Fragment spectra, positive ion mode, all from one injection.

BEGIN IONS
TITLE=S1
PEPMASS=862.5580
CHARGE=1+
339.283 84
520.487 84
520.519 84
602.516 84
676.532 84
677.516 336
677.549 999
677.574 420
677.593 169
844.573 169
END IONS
[M+H]+ of PS 42:7, C48H80NO10P (rule-based lipid annotation). Sum composition; the individual chains are not resolved. It comes off at 3.2 min.
Assigned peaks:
- 602.516 C38H68NO4+

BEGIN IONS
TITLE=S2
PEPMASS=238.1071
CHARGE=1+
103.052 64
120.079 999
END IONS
Ion formula C12H16NO4+; adduct and structure open. Likely class: Carboxylic acids and derivatives. Confidence 0.99. It comes off at 3.2 min.

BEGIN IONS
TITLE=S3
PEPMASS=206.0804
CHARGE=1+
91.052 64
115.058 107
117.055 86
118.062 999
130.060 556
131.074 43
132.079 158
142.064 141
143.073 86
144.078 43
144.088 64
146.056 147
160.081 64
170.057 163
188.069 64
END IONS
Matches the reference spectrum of Indolelactic acid. Formula C11H11NO3, ion [M+H]+, structure O=C(O)C(O)Cc1c[nH]c2ccccc12. It comes off at 3.0 min.
Assigned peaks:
- 117.055 C5H9O3+
- 132.079 C9H10N+ (piece *Cc1c[nH]c2ccccc12)
- 142.064 C10H8N+
- 188.069 C11H10NO2+

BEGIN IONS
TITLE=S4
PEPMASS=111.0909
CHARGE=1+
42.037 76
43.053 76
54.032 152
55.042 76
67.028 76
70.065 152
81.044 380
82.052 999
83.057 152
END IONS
Ion formula C6H11N2+; adduct and structure open. Confidence 1.00. It comes off at 3.7 min.
Assigned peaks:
- 67.028 C3H3N2+
- 70.065 C4H8N+
- 81.044 C4H5N2+

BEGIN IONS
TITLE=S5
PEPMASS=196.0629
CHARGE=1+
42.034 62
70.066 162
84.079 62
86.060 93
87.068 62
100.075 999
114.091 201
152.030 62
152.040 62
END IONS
Level 3: C6H13NO4S | [M+H]+ | MES or isomer | O=S(=O)(O)CCN1CCOCC1. It comes off at 3.7 min.
Assigned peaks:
- 42.034 C2H4N+
- 70.066 C4H8N+
- 86.060 C4H8NO+
- 100.075 C5H10NO+
- 114.091 C6H12NO+

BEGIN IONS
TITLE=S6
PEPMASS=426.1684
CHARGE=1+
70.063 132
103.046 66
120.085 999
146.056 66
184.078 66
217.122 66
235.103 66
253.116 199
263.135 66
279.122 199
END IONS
C19H28N3O6S+; most likely C19H27N3O6S as [M+H]+. No structure assigned. Likely class: Polypeptides. Confidence 0.90. It comes off at 3.6 min.
Structure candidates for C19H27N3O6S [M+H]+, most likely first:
- CSCCC(NC(C)=O)C(=O)NC(Cc1ccccc1)C(=O)NC(CO)C(=O)O (in silico): 0.18
- other: 0.82
Assigned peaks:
- 120.085 C5H14NS+
- 146.056 C4H8N3O3+
- 184.078 C9H14NOS+
- 217.122 C14H17O2+
- 253.116 C12H17N2O4+
- 279.122 C15H19O5+

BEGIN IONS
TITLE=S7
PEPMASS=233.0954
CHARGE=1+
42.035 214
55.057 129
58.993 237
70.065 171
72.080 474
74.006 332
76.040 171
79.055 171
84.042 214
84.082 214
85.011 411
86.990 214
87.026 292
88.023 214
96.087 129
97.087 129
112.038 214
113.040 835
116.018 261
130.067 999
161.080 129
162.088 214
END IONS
C9H17N2O3S+; most likely C9H16N2O3S as [M+H]+. No structure assigned. Confidence 0.91. It comes off at 3.3 min.
Structure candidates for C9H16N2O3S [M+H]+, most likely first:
- CCCC1NC(C(=O)NCC(=O)O)CS1 (in silico): 0.11
- CC(C)C1NC(C(=O)NCC(=O)O)CS1 (in silico): 0.04
- other: 0.85
Assigned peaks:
- 70.065 C4H8N+
- 72.080 C4H10N+
- 74.006 C2H4NS+
- 76.040 C2H6NO2+
- 79.055 C6H7+
- 84.082 C5H10N+
- 85.011 C4H5S+
- 86.990 C3H3OS+
- 87.026 C4H7S+
- 112.038 C5H6NO2+
- 116.018 C4H6NOS+
- 130.067 C6H12NS+

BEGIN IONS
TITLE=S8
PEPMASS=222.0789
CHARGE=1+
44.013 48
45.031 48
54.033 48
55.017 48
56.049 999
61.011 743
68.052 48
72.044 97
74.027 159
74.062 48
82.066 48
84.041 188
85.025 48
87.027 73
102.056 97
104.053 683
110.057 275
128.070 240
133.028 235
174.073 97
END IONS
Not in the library, but it fragments like N-formyl-l-methionine (CSCCC(NC=O)C(=O)O) offset by +44.0262 = +C2H4O. That gives C8H15NO4S ([M+H]+). The scaffold is a hypothesis. It comes off at 3.6 min.
Assigned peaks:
- 54.033 C3H4N+
- 56.049 C3H6N+
- 61.011 C2H5S+
- 87.027 C4H7S+
- 102.056 C4H8NO2+
- 104.053 C4H10NS+
- 128.070 C6H10NO2+

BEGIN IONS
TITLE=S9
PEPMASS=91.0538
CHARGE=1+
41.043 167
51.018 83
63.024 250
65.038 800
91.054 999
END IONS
Ion formula C7H7+; adduct and structure open. May be an in-source fragment. Confidence 0.99. It comes off at 3.8 min.
Assigned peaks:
- 63.024 C5H3+
- 65.038 C5H5+
- 91.054 C7H7+ (precursor)

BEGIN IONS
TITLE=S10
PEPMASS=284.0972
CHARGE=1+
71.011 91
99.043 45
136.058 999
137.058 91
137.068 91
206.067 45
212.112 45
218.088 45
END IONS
C10H14N5O5+; most likely C10H13N5O5 as [M+H]+. No structure assigned. Confidence 0.95. It comes off at 3.8 min.
Assigned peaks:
- 99.043 C5H7O2+
- 206.067 C8H8N5O2+
- 218.088 C6H12N5O4+

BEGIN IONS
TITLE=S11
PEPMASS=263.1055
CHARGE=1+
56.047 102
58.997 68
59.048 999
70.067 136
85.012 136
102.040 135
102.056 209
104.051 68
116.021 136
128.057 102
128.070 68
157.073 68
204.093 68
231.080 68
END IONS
Ion formula C10H19N2O4S+; adduct and structure open. Another ion of the same compound would help confirm this. Confidence 0.98. It comes off at 3.6 min.
Assigned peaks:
- 59.048 C3H7O+
- 102.056 C4H8NO2+
- 104.051 C4H10NS+
- 128.070 C6H10NO2+
- 231.080 C9H15N2O3S+

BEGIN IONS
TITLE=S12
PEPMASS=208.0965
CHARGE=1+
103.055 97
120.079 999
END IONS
N-acetylphenylalanine, C11H13NO3, [M+H]+, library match (level 2). SMILES CC(=O)NC(Cc1ccccc1)C(=O)O No standard was run, so an isomer is possible. Class: Carboxylic acids and derivatives. It comes off at 3.4 min.
Assigned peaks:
- 103.055 C8H7+

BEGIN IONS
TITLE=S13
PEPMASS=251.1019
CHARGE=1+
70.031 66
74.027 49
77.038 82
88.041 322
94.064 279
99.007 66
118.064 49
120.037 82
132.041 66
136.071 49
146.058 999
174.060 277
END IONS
C12H14N2O4, [M+H]+: CC(=O)NC(CC(=O)c1ccccc1N)C(=O)O or an isomer (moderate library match). It comes off at 3.7 min.
Assigned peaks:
- 88.041 C3H6NO2+
- 94.064 C6H8N+
- 99.007 C4H3O3+

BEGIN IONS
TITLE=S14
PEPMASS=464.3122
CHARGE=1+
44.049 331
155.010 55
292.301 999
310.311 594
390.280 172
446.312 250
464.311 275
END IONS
[M+H]+ of C23H46NO6P. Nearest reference: LPE O-18:2; the fit is partial. The chain is known only by its carbons and double bonds. Class: ether lysophosphatidylethanolamine. It comes off at 3.1 min.
Assigned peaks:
- 155.010 C3H8O5P+
- 292.301 C20H38N+
- 310.311 C20H40NO+
- 464.311 C23H47NO6P+ (precursor)

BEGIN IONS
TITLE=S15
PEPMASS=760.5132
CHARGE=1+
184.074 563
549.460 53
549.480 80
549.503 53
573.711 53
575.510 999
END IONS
Lipid PS 34:2 (C40H74NO10P, [M+H]+); chains and positions are not fixed. Confidence 0.97. It comes off at 3.3 min.

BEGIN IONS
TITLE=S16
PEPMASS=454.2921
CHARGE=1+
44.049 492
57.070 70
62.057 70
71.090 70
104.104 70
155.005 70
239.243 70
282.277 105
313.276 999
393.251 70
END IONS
lysophosphatidylethanolamine; LPE 16:0; C21H44NO7P; [M+H]+. The spectrum gives chain length, not branching or attachment site. It comes off at 3.3 min.
Assigned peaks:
- 44.049 C2H6N+
- 57.070 C4H9+
- 282.277 C18H36NO+
- 313.276 C19H37O3+

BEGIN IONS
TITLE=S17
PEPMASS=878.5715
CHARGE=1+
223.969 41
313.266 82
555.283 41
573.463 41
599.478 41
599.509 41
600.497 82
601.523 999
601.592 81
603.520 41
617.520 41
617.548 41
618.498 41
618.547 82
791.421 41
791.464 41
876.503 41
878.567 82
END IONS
Formula only (level 4): ion C45H85NO13P+; adduct uncertain. It comes off at 3.3 min.
Assigned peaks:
- 573.463 C33H66O5P+
- 599.478 C35H68O5P+
- 600.497 C38H66NO4+
- 601.592 C41H77O2+
- 603.520 C35H71O7+
- 617.548 C40H73O4+
- 618.547 C39H72NO4+
- 791.464 C40H72O13P+
- 878.567 C45H85NO13P+ (precursor)

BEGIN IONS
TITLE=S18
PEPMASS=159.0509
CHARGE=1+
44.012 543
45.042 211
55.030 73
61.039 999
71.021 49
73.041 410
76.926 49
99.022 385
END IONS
C4H6N4O3, seen as [M+H]+. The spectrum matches Allantoin, NC(=O)NC1NC(=O)NC1=O (MSI level 2). (Azoles). It comes off at 3.0 min.
Assigned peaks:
- 44.012 CH2NO+
- 55.030 C2H3N2+
- 73.041 C2H5N2O+

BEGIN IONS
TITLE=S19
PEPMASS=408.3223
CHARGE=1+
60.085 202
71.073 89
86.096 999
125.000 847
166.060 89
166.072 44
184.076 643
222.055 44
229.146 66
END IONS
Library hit: Miltefosine; C21H47NO4P; [M]+; CCCCCCCCCCCCCCCCOP(=O)(O)OCC[N+](C)(C)C. The spectrum does not place double bonds or branches. (Organic nitrogen compounds > Organonitrogen compounds). It comes off at 2.9 min.
Assigned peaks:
- 86.096 C5H12N+
- 125.000 C2H6O4P+

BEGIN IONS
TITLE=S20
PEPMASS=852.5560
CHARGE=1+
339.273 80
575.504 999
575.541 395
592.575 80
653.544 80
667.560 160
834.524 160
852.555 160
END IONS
Lipid: PI 34:2 (C43H79O13P, [M+NH4]+). It comes off at 3.4 min.
Assigned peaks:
- 575.504 C37H67O4+
- 575.541 C38H71O3+
- 653.544 C36H78O7P+
- 667.560 C37H80O7P+
- 852.555 C43H83NO13P+ (precursor)

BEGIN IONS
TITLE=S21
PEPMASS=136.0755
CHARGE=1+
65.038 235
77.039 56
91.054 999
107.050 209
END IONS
Ion formula C8H10NO+; adduct and structure open. Likely class: Phenols. May be an in-source fragment. Confidence 1.00. It comes off at 3.8 min.
Assigned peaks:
- 65.038 C5H5+
- 77.039 C6H5+
- 91.054 C7H7+
- 107.050 C7H7O+

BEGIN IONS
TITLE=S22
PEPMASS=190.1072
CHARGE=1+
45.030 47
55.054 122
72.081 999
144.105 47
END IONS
Ion formula C8H16NO4+; adduct and structure open. Likely class: Carboxylic acids and derivatives. Confidence 1.00. It comes off at 3.7 min.
Assigned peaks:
- 55.054 C4H7+
- 72.081 C4H10N+

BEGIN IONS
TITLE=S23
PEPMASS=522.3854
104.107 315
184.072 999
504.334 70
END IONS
Unassigned. It comes off at 2.9 min.

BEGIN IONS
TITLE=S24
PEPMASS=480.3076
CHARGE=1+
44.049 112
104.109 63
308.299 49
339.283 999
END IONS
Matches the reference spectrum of LPE 18:1: C23H46NO7P, ion [M+H]+. The chain is known only by its carbons and double bonds. Belongs to lysophosphatidylethanolamine. It comes off at 3.1 min.

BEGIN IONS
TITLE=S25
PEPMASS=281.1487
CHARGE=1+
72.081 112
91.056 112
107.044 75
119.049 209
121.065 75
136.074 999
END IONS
[M+H]+ of C14H20N2O4: Tyrosyl-Valine, CC(C)C(NC(=O)C(N)Cc1ccc(O)cc1)C(=O)O, or an isomer much like it. Likely class: Carboxylic acids and derivatives. Confidence 0.96. It comes off at 3.8 min.
Structure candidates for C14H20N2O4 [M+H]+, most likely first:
- Tyrosyl-Valine, CC(C)C(NC(=O)C(N)Cc1ccc(O)cc1)C(=O)O: 0.96
- other: 0.04
Assigned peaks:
- 72.081 C4H10N+
- 107.044 C2H7N2O3+
- 119.049 C8H7O+
- 121.065 C8H9O+

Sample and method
Source: Homo sapiens
Acquired on: ABI Sciex 6600 TripleTOF
Strain: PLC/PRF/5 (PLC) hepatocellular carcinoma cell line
Material: Cultured cells
Genotype: wild type
This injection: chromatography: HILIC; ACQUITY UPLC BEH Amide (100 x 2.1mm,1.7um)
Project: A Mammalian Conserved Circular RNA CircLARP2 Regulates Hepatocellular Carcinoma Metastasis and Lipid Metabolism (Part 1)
